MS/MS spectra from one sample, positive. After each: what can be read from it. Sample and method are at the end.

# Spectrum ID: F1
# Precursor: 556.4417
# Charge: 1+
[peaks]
388.8469(13) 371.2296(17) 177.1114(20)(C8H17O4+) 133.0857(94)(C6H13O3+) 89.0595(100)(C4H9O2+) 88.1119(45) 80.9494(17)
Annotation: Ion formula C28H62NO9+; adduct and structure open. Class: Organooxygen compounds. Estimated probability 1.00. It comes off at 1152 s. Energy setting: 30.

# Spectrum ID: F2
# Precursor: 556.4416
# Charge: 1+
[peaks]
523.5010(13) 379.1908(11) 177.1118(17)(C8H17O4+) 165.1684(12) 155.0902(11) 141.8472(12) 133.0857(100)(C6H13O3+) 105.1078(12)
89.0595(83)(C4H9O2+) 88.1119(24)
Annotation: Ion formula C28H62NO9+; adduct and structure open. Estimated probability 0.97. It comes off at 1160 s. Energy setting: 30.

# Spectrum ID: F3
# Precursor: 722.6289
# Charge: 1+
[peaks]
604.5376(24) 590.5224(24) 576.5063(36) 466.3969(24) 438.3658(100) 437.3622(72)(C27H49O4+) 424.3503(28) 423.3464(21)(C26H47O4+)
95.0853(66)(C7H11+) 81.0698(24)(C6H9+)
Annotation: Level 3: TG 41:2 | C44H80O6 | [M+NH4]+. It comes off at 1154 s. Energy setting: 30.

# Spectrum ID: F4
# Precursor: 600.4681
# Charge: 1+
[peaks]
288.8208(15) 177.1126(39)(C8H17O4+) 146.0452(15) 133.0860(100)(C6H13O3+) 89.0596(97)(C4H9O2+) 88.1118(35)
Annotation: Ion formula C30H66NO10+; adduct and structure open. Estimated probability 0.99. It comes off at 1153 s. Energy setting: 30.

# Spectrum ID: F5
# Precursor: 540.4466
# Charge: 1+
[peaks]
327.2010(31)(C14H31O8+) 284.2973(27) 227.2134(22) 177.1117(27) 133.0853(100) 89.0595(100) 88.1121(60)
Annotation: Ion formula C28H62NO8+; adduct and structure open. Estimated probability 0.98. It comes off at 1158 s. Energy setting: 30.

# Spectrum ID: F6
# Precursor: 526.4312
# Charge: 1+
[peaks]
327.2015(25)(C14H31O8+) 291.1136(10) 177.1124(30) 133.0856(89) 102.1278(14) 89.0663(13) 89.0596(100) 88.1122(20)
66.0824(11) 59.0601(11)
Annotation: Ion C27H60NO8+, likely [M+NH4]+ of C27H56O8; structure open. Estimated probability 0.94. It comes off at 1153 s. Energy setting: 30.
Structure candidates for C27H56O8 [M+NH4]+, most likely first: CCCCCCCCCCCCCOCCOCCOCCOCCOCCOCCOCCO: 19% | CCCCCCCCCCCC(C)OCCOCCOCCOCCOCCOCCOCCO (in silico): 10% | not listed: 71%

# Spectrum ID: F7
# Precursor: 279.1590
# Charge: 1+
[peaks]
266.8086(5) 149.0233(100)(C8H5O3+) 54.0580(5)
Annotation: Ion formula C16H23O4+; adduct and structure open. Class: Benzene and substituted derivatives. Estimated probability 0.99. It comes off at 1156 s. Energy setting: 30.
Structure candidates for C16H22O4 [M+H]+, most likely first: Dibutyl phthalate, CCCCOC(=O)c1ccccc1C(=O)OCCCC: 26% | Diisobutyl phthalate, CC(C)COC(=O)c1ccccc1C(=O)OCC(C)C: 5% | Octyl hydrogen phthalate, CCCCCCCCOC(=O)c1ccccc1C(=O)O: 5% | MEHP, CCCCC(CC)COC(=O)c1ccccc1C(=O)O: 3% | not listed: 61%

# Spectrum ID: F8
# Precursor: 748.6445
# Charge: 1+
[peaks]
519.4416(42) 505.4243(100)(C32H57O4+) 491.4093(44)(C31H55O4+) 283.2264(17)(C17H31O3+) 135.1167(21)(C10H15+) 121.1009(26)(C9H13+) 109.1010(21)(C8H13+) 95.0851(20)(C7H11+)
83.0854(19)(C6H11+) 81.0696(16)(C6H9+)
Annotation: Level 3: TG 43:3 | C46H82O6 | [M+NH4]+. It comes off at 1156 s. Energy setting: 30.

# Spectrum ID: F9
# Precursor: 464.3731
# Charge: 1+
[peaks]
208.0121(14) 102.1273(17)(C6H16N+) 96.1323(12) 92.9170(11) 88.1121(27)(C5H14N+) 74.0962(100)(C4H12N+) 59.0606(12)
Annotation: Ion formula C28H50NO4+; adduct and structure open. Estimated probability 0.98. It comes off at 1155 s. Energy setting: 30.

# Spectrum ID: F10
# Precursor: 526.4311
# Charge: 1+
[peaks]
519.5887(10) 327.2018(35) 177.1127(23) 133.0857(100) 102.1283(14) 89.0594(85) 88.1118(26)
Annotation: Ion formula C27H60NO8+; adduct and structure open. Class: Organooxygen compounds. Estimated probability 0.99. It comes off at 1159 s. Energy setting: 30.

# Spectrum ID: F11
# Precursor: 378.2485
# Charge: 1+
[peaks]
337.2902(73) 314.2760(81) 99.0438(100)(C5H7O2+) 97.0648(83)(C6H9O+) 88.1118(82)(C5H14N+)
Annotation: Ion formula C18H36NO7+; adduct and structure open. Estimated probability 0.90. It comes off at 1152 s. Energy setting: 30.

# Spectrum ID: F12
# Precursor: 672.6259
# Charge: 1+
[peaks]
672.6242(86)(precursor) 636.3090(20) 381.4554(24) 176.1848(24) 133.0859(100) 89.0595(96) 88.9201(20) 88.1117(28)(C5H14N+)
81.0620(20)
Annotation: [M+Na]+ of Cer 42:1;O2, C42H83NO3. Another ion of the same compound would help confirm this. Estimated probability 0.90. It comes off at 1154 s. Energy setting: 30.

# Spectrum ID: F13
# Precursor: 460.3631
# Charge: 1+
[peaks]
420.4949(22) 383.3159(33)(C23H43O4+ (C2H7NO2 lost)) 159.0647(100)(C7H11O4+) 119.0854(59)(C9H11+) 102.1274(36) 88.1116(97) 59.0601(23)
Annotation: Ion formula C25H50NO6+; adduct and structure open. Estimated probability 0.96. It comes off at 1156 s. Energy setting: 30.

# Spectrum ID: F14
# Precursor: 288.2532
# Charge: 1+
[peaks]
288.2536(10)(precursor) 227.2004(25)(C14H27O2+ (C2H7NO lost)) 223.2201(8) 144.1032(9) 106.0860(100)(C4H12NO2+) 102.8807(13) 88.0754(45)(C4H10NO+)
Annotation: Lauryl diethanolamide, CCCCCCCCCCCC(=O)N(CCO)CCO or a close isomer (C16H33NO3, [M+H]+). Class: Fatty Acyls. Estimated probability 0.98. It comes off at 1153 s. Energy setting: 30.
Structure candidates for C16H33NO3 [M+H]+, most likely first: Lauryl diethanolamide, CCCCCCCCCCCC(=O)N(CCO)CCO: 16% | not listed: 84%

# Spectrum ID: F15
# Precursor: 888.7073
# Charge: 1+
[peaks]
569.4564(100)(C37H61O4+) 201.1638(32)(C15H21+) 145.1010(36)(C11H13+) 135.1169(33)(C10H15+) 131.0854(32)(C10H11+) 121.1012(54)(C9H13+) 119.0856(32)(C9H11+) 109.1012(37)(C8H13+)
105.0698(34)(C8H9+) 95.0854(51)(C7H11+)
Annotation: Best ion formula, uncertain: C57H94NO6+. It comes off at 1158 s. Energy setting: 30.

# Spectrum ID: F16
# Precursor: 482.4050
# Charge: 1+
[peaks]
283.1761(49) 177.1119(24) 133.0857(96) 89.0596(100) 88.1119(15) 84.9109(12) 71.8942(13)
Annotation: Ion C25H56NO7+, likely [M+NH4]+ of C25H52O7; structure open. Estimated probability 0.93. It comes off at 1154 s. Energy setting: 30.
Structure candidates for C25H52O7 [M+NH4]+, most likely first: CCCCCCCCCCCCCOCCOCCOCCOCCOCCOCCO: 28% | CCCCCCCCCCCC(C)OCCOCCOCCOCCOCCOCCO (in silico): 6% | not listed: 66%

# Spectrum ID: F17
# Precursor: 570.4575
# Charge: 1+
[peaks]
371.2302(20) 342.2616(10) 202.7983(8) 177.1127(23)(C8H17O4+) 133.0856(100)(C6H13O3+) 106.9024(8) 89.0595(94)(C4H9O2+) 88.1120(14)
Annotation: Ion C29H64NO9+, likely [M+NH4]+ of C29H60O9; structure open. Estimated probability 0.94. It comes off at 1154 s. Energy setting: 30.
Structure candidates for C29H60O9 [M+NH4]+, most likely first: CCCCCCCCCCCC(C)OCCOCCOCCOCCOCCOCCOCCOCCO: 26% | CCCCCCCCCCCCCOCCOCCOCCOCCOCCOCCOCCOCCO: 14% | CCCCCCCCCCC(CC)OCCOCCOCCOCCOCCOCCOCCOCCO (in silico): 4% | CCCCCCC(CCCCCC)OCCOCCOCCOCCOCCOCCOCCOCCO (in silico): 3% | not listed: 53%

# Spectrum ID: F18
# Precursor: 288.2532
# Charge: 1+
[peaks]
288.2532(20)(precursor) 243.1725(8) 227.2003(20)(C14H27O2+ (C2H7NO lost)) 106.0859(100)(C4H12NO2+) 88.0755(50)(C4H10NO+)
Annotation: Lauryl diethanolamide, CCCCCCCCCCCC(=O)N(CCO)CCO or a close isomer (C16H33NO3, [M+H]+). Estimated probability 0.99. It comes off at 1159 s. Energy setting: 30.
Structure candidates for C16H33NO3 [M+H]+, most likely first: Lauryl diethanolamide, CCCCCCCCCCCC(=O)N(CCO)CCO: 16% | not listed: 84%

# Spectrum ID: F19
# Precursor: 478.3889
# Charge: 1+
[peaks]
88.1119(100)(C5H14N+) 59.0602(2)
Annotation: Ion formula C29H52NO4+; adduct and structure open. Estimated probability 0.97. It comes off at 1153 s. Energy setting: 30.

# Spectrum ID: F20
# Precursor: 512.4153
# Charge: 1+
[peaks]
420.4572(15) 327.2028(32) 177.1129(25) 172.9091(17) 133.0858(100)(C6H13O3+) 89.0596(80)(C4H9O2+) 88.1117(33) 74.9752(17)
Annotation: Ion formula C26H58NO8+; adduct and structure open. Estimated probability 0.99. It comes off at 1158 s. Energy setting: 30.

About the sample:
Source: Caenorhabditis elegans
MS platform: Thermo Orbitrap ID-X Tribrid
Study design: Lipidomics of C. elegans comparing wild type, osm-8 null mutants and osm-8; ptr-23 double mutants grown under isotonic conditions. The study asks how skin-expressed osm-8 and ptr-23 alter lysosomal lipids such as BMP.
Medium: NGM plates with OP50, 51 mM NaCl
Time: day 1 adult
Method: positive mode lipidomics, C18
Material: whole worms (day 1 adults)
Genotype: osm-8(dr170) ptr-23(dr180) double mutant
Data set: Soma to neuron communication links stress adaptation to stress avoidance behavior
